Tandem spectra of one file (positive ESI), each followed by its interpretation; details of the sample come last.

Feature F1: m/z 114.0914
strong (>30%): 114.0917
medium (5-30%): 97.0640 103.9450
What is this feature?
Composition C6H12NO+; not identified further. Estimated probability 0.96. Retention time: 3.1 min.
Peak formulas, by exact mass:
  114.0917 = precursor
  97.0640 = C6H9O+

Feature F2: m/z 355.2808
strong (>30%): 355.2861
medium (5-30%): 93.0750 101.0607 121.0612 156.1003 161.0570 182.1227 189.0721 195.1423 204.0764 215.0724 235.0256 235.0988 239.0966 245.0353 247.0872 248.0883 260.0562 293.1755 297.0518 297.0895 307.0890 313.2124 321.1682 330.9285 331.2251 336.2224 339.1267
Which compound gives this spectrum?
No annotation. Retention time: 3.8 min.

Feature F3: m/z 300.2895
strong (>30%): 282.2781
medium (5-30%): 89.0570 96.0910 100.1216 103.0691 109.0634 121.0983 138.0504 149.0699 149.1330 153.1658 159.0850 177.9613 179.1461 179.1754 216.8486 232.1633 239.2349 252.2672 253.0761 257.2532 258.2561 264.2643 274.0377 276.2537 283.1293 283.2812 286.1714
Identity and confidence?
Composition C18H38NO2+; not identified further. Estimated probability 0.99. Retention time: 5.6 min.
Peak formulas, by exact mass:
  282.2781 = C18H36NO+
  252.2672 = C17H34N+
  149.1330 = C11H17+

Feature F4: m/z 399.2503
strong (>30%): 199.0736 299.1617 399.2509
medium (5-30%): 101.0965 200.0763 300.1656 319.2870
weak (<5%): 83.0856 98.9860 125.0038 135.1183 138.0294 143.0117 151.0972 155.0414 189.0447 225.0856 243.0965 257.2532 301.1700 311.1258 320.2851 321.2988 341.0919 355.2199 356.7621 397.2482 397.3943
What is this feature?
Tentative: Tri(butoxyethyl)phosphate (C18H39O7P, [M+H]+), C(C)CCOCCOP(=O)(OCCOCCCC)OCCOCCCC, or a close isomer. Class: Organic phosphoric acids and derivatives. Retention time: 6.4 min.
Peak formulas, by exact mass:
  399.2509 = precursor
  299.1617 = C12H28O6P+
  199.0736 = C6H16O5P+
  101.0965 = C6H13O+
  83.0856 = C6H11+

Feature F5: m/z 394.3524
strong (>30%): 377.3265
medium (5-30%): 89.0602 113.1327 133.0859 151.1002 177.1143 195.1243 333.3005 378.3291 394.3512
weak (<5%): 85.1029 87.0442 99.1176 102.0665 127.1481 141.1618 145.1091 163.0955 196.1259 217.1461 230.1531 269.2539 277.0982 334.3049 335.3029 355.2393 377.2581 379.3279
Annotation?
Likely formula C21H44O5 ([M+NH4]+, ion C21H48NO5+). Class: Organooxygen compounds. Estimated probability 0.96. Retention time: 6.9 min.
Peak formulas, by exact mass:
  394.3512 = precursor
  377.3265 = C21H45O5+
  333.3005 = C19H41O4+
  113.1327 = C8H17+
Possible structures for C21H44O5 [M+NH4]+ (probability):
  24% 2-[2-[2-(2-tridecoxyethoxy)ethoxy]ethoxy]ethanol, CCCCCCCCCCCCCOCCOCCOCCOCCO
  10% 2-[2-[2-[2-(11-methyldodecoxy)ethoxy]ethoxy]ethoxy]ethanol, CC(C)CCCCCCCCCCOCCOCCOCCOCCO
  3% CCCCCCCCCC(C)CCOCCOCCOCCOCCO (in silico)
  63% other

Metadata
Sample origin: Homo sapiens
Acquired on: maXis
Preparation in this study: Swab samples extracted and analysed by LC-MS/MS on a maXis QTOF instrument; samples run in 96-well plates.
Sample: material: skin of right hand
Dataset: Amazon skin and environmental samples
Repository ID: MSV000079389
